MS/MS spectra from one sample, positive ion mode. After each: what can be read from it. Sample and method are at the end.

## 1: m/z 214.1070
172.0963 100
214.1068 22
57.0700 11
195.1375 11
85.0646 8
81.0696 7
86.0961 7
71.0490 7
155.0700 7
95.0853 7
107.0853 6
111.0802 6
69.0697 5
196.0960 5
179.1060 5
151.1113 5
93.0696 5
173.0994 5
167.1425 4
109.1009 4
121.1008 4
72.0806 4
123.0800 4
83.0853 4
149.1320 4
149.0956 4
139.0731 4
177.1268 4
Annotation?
The ion is C10H16NO4+. RT 216 s.
Peak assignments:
- 57.0700 C4H9+
- 69.0697 C5H9+
- 71.0490 C4H7O+
- 81.0696 C6H9+
- 85.0646 C5H9O+
- 86.0961 C5H12N+
- 93.0696 C7H9+
- 95.0853 C7H11+
- 107.0853 C8H11+
- 109.1009 C8H13+
- 111.0802 C7H11O+
- 155.0700 C8H11O3+
- 172.0963 C8H14NO3+
- 196.0960 C10H14NO3+
- 214.1068 C10H16NO4+ precursor

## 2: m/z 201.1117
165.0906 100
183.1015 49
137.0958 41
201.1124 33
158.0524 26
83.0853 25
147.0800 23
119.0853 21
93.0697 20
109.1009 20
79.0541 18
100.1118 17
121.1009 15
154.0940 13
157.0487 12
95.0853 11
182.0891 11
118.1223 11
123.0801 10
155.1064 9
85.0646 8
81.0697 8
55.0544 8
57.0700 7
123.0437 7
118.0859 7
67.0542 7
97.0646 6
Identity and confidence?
The ion is C10H17O4+. RT 220 s.
Peak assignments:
- 55.0544 C4H7+
- 57.0700 C4H9+
- 67.0542 C5H7+
- 79.0541 C6H7+
- 81.0697 C6H9+
- 83.0853 C6H11+
- 85.0646 C5H9O+
- 93.0697 C7H9+
- 95.0853 C7H11+
- 97.0646 C6H9O+
- 109.1009 C8H13+
- 119.0853 C9H11+
- 123.0437 C7H7O2+
- 123.0801 C8H11O+
- 137.0958 C9H13O+
- 147.0800 C10H11O+
- 155.1064 C9H15O2+
- 157.0487 C7H9O4+
- 165.0906 C10H13O2+
- 183.1015 C10H15O3+
- 201.1124 C10H17O4+ precursor

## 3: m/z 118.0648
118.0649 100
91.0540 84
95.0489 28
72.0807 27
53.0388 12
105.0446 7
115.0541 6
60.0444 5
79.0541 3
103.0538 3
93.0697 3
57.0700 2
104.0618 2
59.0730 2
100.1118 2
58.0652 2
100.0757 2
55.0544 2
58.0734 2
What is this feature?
The ion is C8H8N+. RT 220 s.
Peak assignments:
- 53.0388 C4H5+
- 79.0541 C6H7+
- 91.0540 C7H7+

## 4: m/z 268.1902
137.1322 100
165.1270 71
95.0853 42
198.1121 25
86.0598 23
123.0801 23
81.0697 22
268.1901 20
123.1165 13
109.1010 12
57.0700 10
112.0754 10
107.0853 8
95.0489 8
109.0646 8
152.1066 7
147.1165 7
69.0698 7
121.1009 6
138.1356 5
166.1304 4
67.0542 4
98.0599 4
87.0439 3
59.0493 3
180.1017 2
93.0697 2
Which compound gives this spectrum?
The ion is C15H26NO3+. RT 228 s.
Peak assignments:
- 57.0700 C4H9+
- 69.0698 C5H9+
- 81.0697 C6H9+
- 86.0598 C4H8NO+
- 95.0489 C6H7O+
- 95.0853 C7H11+
- 107.0853 C8H11+
- 109.0646 C7H9O+
- 109.1010 C8H13+
- 112.0754 C6H10NO+
- 123.0801 C8H11O+
- 137.1322 C10H17+
- 147.1165 C11H15+
- 152.1066 C9H14NO+
- 165.1270 C11H17O+
- 198.1121 C10H16NO3+
- 268.1901 C15H26NO3+ precursor

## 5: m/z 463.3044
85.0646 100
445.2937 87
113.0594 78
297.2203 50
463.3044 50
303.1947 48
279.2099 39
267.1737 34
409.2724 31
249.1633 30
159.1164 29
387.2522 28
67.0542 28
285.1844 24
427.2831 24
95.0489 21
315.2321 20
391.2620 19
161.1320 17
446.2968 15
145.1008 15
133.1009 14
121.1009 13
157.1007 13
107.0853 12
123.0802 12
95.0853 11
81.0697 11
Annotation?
The ion is C27H43O6+. Likely class: Steroids and steroid derivatives. RT 228 s.
Peak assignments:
- 67.0542 C5H7+
- 81.0697 C6H9+
- 85.0646 C5H9O+
- 95.0489 C6H7O+
- 95.0853 C7H11+
- 107.0853 C8H11+
- 113.0594 C6H9O2+
- 123.0802 C8H11O+
- 133.1009 C10H13+
- 145.1008 C11H13+
- 157.1007 C12H13+
- 159.1164 C12H15+
- 161.1320 C12H17+
- 249.1633 C19H21+
- 285.1844 C19H25O2+
- 297.2203 C21H29O+
- 303.1947 C19H27O3+
- 315.2321 C21H31O2+
- 387.2522 C24H35O4+
- 391.2620 C27H35O2+
- 409.2724 C27H37O3+
- 427.2831 C27H39O4+
- 445.2937 C27H41O5+
- 463.3044 C27H43O6+ precursor

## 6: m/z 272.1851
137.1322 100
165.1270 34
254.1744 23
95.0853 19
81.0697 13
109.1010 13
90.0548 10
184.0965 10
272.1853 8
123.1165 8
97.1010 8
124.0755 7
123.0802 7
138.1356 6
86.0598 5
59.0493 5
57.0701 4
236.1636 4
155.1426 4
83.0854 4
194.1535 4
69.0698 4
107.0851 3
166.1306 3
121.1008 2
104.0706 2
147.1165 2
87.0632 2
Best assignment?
The ion is C14H26NO4+. RT 229 s.
Peak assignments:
- 57.0701 C4H9+
- 59.0493 C3H7O+
- 81.0697 C6H9+
- 86.0598 C4H8NO+
- 90.0548 C3H8NO2+
- 95.0853 C7H11+
- 97.1010 C7H13+
- 109.1010 C8H13+
- 123.0802 C8H11O+
- 124.0755 C7H10NO+
- 137.1322 C10H17+
- 165.1270 C11H17O+
- 184.0965 C9H14NO3+
- 236.1636 C14H22NO2+
- 254.1744 C14H24NO3+
- 272.1853 C14H26NO4+ precursor

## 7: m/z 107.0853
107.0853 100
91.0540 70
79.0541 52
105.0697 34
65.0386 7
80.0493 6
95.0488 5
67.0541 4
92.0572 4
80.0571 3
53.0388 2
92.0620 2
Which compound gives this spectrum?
The ion is C8H11+. RT 231 s.
Peak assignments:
- 65.0386 C5H5+
- 67.0541 C5H7+
- 79.0541 C6H7+
- 91.0540 C7H7+
- 107.0853 C8H11+ precursor

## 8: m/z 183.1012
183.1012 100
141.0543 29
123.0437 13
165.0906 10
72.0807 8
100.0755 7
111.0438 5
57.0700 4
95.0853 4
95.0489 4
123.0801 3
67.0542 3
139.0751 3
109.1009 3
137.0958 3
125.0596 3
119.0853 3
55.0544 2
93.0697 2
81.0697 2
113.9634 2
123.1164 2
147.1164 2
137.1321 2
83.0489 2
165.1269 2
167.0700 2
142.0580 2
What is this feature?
The ion is C10H15O3+. RT 231 s.
Peak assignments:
- 55.0544 C4H7+
- 57.0700 C4H9+
- 67.0542 C5H7+
- 81.0697 C6H9+
- 83.0489 C5H7O+
- 93.0697 C7H9+
- 95.0489 C6H7O+
- 95.0853 C7H11+
- 109.1009 C8H13+
- 111.0438 C6H7O2+
- 119.0853 C9H11+
- 123.0437 C7H7O2+
- 123.0801 C8H11O+
- 125.0596 C7H9O2+
- 137.0958 C9H13O+
- 139.0751 C8H11O2+
- 141.0543 C7H9O3+
- 165.0906 C10H13O2+
- 167.0700 C9H11O3+
- 183.1012 C10H15O3+ precursor

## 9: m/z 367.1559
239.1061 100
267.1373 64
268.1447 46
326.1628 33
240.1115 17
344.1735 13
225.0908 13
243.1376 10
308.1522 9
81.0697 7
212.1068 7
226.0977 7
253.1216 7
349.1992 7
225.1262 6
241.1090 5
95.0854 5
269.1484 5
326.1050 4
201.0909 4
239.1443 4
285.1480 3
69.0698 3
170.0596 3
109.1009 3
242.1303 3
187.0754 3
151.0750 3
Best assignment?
Unassigned. RT 232 s.

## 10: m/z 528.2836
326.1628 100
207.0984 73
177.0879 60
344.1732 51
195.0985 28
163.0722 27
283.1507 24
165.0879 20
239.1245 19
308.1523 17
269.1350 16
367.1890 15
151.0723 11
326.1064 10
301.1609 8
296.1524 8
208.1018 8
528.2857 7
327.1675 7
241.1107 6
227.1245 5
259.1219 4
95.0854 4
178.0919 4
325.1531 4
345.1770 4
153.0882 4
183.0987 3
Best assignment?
Unassigned. RT 232 s.

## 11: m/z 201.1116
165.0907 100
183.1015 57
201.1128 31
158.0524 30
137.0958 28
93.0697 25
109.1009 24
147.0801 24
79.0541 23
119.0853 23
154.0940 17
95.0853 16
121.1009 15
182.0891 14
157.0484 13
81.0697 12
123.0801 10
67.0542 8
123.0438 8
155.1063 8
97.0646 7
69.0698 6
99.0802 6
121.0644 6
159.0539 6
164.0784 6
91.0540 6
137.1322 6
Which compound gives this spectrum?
The ion is C10H17O4+. RT 233 s.
Peak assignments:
- 67.0542 C5H7+
- 69.0698 C5H9+
- 79.0541 C6H7+
- 81.0697 C6H9+
- 91.0540 C7H7+
- 93.0697 C7H9+
- 95.0853 C7H11+
- 97.0646 C6H9O+
- 99.0802 C6H11O+
- 109.1009 C8H13+
- 119.0853 C9H11+
- 121.0644 C8H9O+
- 123.0438 C7H7O2+
- 123.0801 C8H11O+
- 137.0958 C9H13O+
- 147.0801 C10H11O+
- 155.1063 C9H15O2+
- 157.0484 C7H9O4+
- 165.0907 C10H13O2+
- 183.1015 C10H15O3+
- 201.1128 C10H17O4+ precursor

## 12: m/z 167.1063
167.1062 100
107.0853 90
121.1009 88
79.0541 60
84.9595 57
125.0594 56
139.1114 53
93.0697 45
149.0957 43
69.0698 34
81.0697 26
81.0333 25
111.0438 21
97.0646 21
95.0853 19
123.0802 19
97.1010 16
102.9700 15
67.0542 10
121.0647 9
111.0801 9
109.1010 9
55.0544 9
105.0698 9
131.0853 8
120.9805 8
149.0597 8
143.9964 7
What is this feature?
The ion is C10H15O2+. RT 234 s.
Peak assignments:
- 55.0544 C4H7+
- 67.0542 C5H7+
- 69.0698 C5H9+
- 79.0541 C6H7+
- 81.0333 C5H5O+
- 81.0697 C6H9+
- 93.0697 C7H9+
- 95.0853 C7H11+
- 97.0646 C6H9O+
- 97.1010 C7H13+
- 105.0698 C8H9+
- 107.0853 C8H11+
- 109.1010 C8H13+
- 111.0438 C6H7O2+
- 111.0801 C7H11O+
- 121.0647 C8H9O+
- 123.0802 C8H11O+
- 125.0594 C7H9O2+
- 131.0853 C10H11+
- 139.1114 C9H15O+
- 149.0957 C10H13O+
- 167.1062 C10H15O2+ precursor

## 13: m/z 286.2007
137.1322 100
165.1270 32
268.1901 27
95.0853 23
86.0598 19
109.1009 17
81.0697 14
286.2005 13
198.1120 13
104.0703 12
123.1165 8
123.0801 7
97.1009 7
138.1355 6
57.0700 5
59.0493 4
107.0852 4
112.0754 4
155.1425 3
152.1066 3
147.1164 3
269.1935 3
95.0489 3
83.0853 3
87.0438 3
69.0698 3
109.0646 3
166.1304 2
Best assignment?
The ion is C15H28NO4+. RT 234 s.
Peak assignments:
- 57.0700 C4H9+
- 59.0493 C3H7O+
- 81.0697 C6H9+
- 86.0598 C4H8NO+
- 95.0853 C7H11+
- 97.1009 C7H13+
- 104.0703 C4H10NO2+
- 107.0852 C8H11+
- 109.1009 C8H13+
- 123.0801 C8H11O+
- 137.1322 C10H17+
- 165.1270 C11H17O+
- 198.1120 C10H16NO3+
- 268.1901 C15H26NO3+
- 286.2005 C15H28NO4+ precursor

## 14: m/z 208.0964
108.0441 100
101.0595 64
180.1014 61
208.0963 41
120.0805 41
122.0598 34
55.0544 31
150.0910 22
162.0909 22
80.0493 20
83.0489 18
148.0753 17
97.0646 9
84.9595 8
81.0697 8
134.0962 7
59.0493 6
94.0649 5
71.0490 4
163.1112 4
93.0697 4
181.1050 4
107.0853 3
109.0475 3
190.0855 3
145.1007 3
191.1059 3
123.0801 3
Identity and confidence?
The ion is C11H14NO3+. RT 235 s.
Peak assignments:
- 55.0544 C4H7+
- 59.0493 C3H7O+
- 71.0490 C4H7O+
- 80.0493 C5H6N+
- 81.0697 C6H9+
- 83.0489 C5H7O+
- 94.0649 C6H8N+
- 97.0646 C6H9O+
- 101.0595 C5H9O2+
- 108.0441 C6H6NO+
- 120.0805 C8H10N+
- 122.0598 C7H8NO+
- 134.0962 C9H12N+
- 148.0753 C9H10NO+
- 150.0910 C9H12NO+
- 162.0909 C10H12NO+
- 180.1014 C10H14NO2+
- 208.0963 C11H14NO3+ precursor
Possible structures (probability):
- 5-[2-formyl-5-(hydroxymethyl)pyrrol-1-yl]pentanoic acid, O=Cc1ccc(CO)n1CCCCC(=O)O as [M+H-H2O]+ (in silico): 6%
- CC(C)C1C(=O)OCc2ccc(C=O)n21 as [M+H]+: 6%
- CC(CC(=O)O)Cn1c(C=O)ccc1CO as [M+H-H2O]+ (in silico): 3%
- not listed: 85%

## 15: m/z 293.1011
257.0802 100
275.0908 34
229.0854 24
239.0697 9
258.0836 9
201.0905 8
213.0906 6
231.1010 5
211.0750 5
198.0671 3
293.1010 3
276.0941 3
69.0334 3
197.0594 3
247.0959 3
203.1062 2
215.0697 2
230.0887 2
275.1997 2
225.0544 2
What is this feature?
[M+H]+ of Altenuene (C15H16O6); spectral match. COc1cc(O)c2c(c1)C1=CC(O)C(O)CC1(C)OC2=O. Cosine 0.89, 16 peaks. RT 235 s.
Peak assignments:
- 69.0334 C4H5O+
- 197.0594 C13H9O2+
- 201.0905 C13H13O2+
- 203.1062 C13H15O2+
- 211.0750 C14H11O2+
- 213.0906 C14H13O2+
- 215.0697 C13H11O3+
- 225.0544 C14H9O3+
- 229.0854 C14H13O3+
- 231.1010 C14H15O3+
- 239.0697 C15H11O3+
- 257.0802 C15H13O4+
- 275.0908 C15H15O5+
- 293.1010 C15H17O6+ precursor

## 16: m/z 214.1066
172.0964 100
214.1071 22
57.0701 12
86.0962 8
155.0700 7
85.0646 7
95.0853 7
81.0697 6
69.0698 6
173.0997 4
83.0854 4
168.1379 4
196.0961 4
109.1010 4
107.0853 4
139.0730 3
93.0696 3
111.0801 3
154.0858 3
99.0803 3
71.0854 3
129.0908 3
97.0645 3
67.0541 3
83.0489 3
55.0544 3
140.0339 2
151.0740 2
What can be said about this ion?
The ion is C10H16NO4+. RT 237 s.
Peak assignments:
- 57.0701 C4H9+
- 69.0698 C5H9+
- 81.0697 C6H9+
- 83.0854 C6H11+
- 85.0646 C5H9O+
- 86.0962 C5H12N+
- 95.0853 C7H11+
- 155.0700 C8H11O3+
- 172.0964 C8H14NO3+
- 196.0961 C10H14NO3+
- 214.1071 C10H16NO4+ precursor

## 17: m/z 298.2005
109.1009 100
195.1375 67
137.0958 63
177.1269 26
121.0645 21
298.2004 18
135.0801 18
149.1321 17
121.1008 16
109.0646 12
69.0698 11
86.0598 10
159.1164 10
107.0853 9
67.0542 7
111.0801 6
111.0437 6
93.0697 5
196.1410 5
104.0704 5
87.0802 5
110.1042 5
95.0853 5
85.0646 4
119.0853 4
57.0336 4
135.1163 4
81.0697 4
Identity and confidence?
The ion is C16H28NO4+. RT 237 s.
Peak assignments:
- 67.0542 C5H7+
- 69.0698 C5H9+
- 85.0646 C5H9O+
- 86.0598 C4H8NO+
- 87.0802 C5H11O+
- 93.0697 C7H9+
- 95.0853 C7H11+
- 104.0704 C4H10NO2+
- 107.0853 C8H11+
- 109.0646 C7H9O+
- 109.1009 C8H13+
- 111.0437 C6H7O2+
- 111.0801 C7H11O+
- 119.0853 C9H11+
- 121.0645 C8H9O+
- 135.0801 C9H11O+
- 137.0958 C9H13O+
- 149.1321 C11H17+
- 159.1164 C12H15+
- 177.1269 C12H17O+
- 195.1375 C12H19O2+
- 298.2004 C16H28NO4+ precursor

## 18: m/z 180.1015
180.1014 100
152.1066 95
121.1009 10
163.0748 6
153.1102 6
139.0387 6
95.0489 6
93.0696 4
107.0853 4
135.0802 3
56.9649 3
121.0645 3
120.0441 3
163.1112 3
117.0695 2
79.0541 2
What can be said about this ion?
The ion is C10H14NO2+. RT 237 s.
Peak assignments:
- 93.0696 C7H9+
- 95.0489 C6H7O+
- 152.1066 C9H14NO+
- 163.0748 C10H11O2+
- 180.1014 C10H14NO2+ precursor

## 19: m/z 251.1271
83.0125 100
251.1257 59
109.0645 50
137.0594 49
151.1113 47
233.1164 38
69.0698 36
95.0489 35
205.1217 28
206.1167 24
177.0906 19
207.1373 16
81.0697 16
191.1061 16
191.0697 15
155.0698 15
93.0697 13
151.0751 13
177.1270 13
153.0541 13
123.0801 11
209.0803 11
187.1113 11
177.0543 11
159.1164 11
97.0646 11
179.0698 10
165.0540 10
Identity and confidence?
The ion is C14H19O4+. RT 238 s.
Peak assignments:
- 69.0698 C5H9+
- 81.0697 C6H9+
- 83.0125 C4H3O2+
- 93.0697 C7H9+
- 95.0489 C6H7O+
- 97.0646 C6H9O+
- 109.0645 C7H9O+
- 123.0801 C8H11O+
- 137.0594 C8H9O2+
- 151.0751 C9H11O2+
- 151.1113 C10H15O+
- 153.0541 C8H9O3+
- 155.0698 C8H11O3+
- 159.1164 C12H15+
- 165.0540 C9H9O3+
- 177.0543 C10H9O3+
- 177.0906 C11H13O2+
- 177.1270 C12H17O+
- 179.0698 C10H11O3+
- 187.1113 C13H15O+
- 191.0697 C11H11O3+
- 191.1061 C12H15O2+
- 205.1217 C13H17O2+
- 207.1373 C13H19O2+
- 209.0803 C11H13O4+
- 233.1164 C14H17O3+
- 251.1257 C14H19O4+ precursor

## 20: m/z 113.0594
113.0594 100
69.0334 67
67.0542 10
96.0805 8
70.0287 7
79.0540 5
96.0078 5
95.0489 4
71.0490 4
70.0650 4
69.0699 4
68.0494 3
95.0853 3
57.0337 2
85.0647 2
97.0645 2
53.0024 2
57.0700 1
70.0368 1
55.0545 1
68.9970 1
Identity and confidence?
The ion is C6H9O2+. RT 238 s.
Peak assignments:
- 67.0542 C5H7+
- 69.0334 C4H5O+
- 69.0699 C5H9+
- 71.0490 C4H7O+
- 95.0489 C6H7O+
- 113.0594 C6H9O2+ precursor
Possible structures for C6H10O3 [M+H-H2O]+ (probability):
- (Hydroxyethyl)methacrylate, C=C(C)C(=O)OCCO: 39%
- not listed: 61%

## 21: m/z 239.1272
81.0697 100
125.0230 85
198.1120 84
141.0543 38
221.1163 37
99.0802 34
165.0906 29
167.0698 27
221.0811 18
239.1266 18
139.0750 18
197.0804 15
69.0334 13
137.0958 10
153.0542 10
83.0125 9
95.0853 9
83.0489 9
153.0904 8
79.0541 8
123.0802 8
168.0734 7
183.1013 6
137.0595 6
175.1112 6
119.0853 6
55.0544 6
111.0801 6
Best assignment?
C13H19O4+; most likely C13H18O4 as [M+H]+. No structure assigned. RT 239 s.
Peak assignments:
- 55.0544 C4H7+
- 69.0334 C4H5O+
- 79.0541 C6H7+
- 81.0697 C6H9+
- 83.0125 C4H3O2+
- 83.0489 C5H7O+
- 95.0853 C7H11+
- 99.0802 C6H11O+
- 111.0801 C7H11O+
- 119.0853 C9H11+
- 123.0802 C8H11O+
- 125.0230 C6H5O3+
- 137.0595 C8H9O2+
- 137.0958 C9H13O+
- 139.0750 C8H11O2+
- 141.0543 C7H9O3+
- 153.0542 C8H9O3+
- 153.0904 C9H13O2+
- 165.0906 C10H13O2+
- 167.0698 C9H11O3+
- 175.1112 C12H15O+
- 183.1013 C10H15O3+
- 197.0804 C10H13O4+
- 221.1163 C13H17O3+
- 239.1266 C13H19O4+ precursor
Possible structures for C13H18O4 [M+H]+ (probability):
- CC=CCCC(O)Cc1cc(O)c(C)c(=O)o1: 14%
- not listed: 86%

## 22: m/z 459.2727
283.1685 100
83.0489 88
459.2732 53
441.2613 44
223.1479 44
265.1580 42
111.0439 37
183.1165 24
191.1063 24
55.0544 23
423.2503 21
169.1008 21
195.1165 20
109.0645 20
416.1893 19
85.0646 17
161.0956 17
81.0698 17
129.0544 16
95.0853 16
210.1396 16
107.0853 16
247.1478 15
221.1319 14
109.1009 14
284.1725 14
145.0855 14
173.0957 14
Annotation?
The ion is C27H39O6+. Likely class: Steroids and steroid derivatives. RT 239 s.
Peak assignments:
- 55.0544 C4H7+
- 81.0698 C6H9+
- 83.0489 C5H7O+
- 85.0646 C5H9O+
- 95.0853 C7H11+
- 107.0853 C8H11+
- 109.0645 C7H9O+
- 109.1009 C8H13+
- 111.0439 C6H7O2+
- 129.0544 C6H9O3+
- 145.0855 C7H13O3+
- 161.0956 C11H13O+
- 169.1008 C13H13+
- 173.0957 C12H13O+
- 183.1165 C14H15+
- 191.1063 C12H15O2+
- 195.1165 C15H15+
- 210.1396 C16H18+•
- 221.1319 C17H17+
- 223.1479 C17H19+
- 247.1478 C19H19+
- 265.1580 C19H21O+
- 283.1685 C19H23O2+
- 423.2503 C27H35O4+
- 441.2613 C27H37O5+
- 459.2732 C27H39O6+ precursor

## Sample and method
Species: Alternaria
MS platform: Q Exactive
Study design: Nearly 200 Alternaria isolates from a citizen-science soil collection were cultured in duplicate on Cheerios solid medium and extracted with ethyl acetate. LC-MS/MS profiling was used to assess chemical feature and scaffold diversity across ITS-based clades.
Sample: method: C18 reverse phase, positive ESI, Q Exactive; material: fungal culture extract; time: 3 weeks; extract: ethyl acetate
Dataset: Chemical and Genetic Fungal Diversity
Accession: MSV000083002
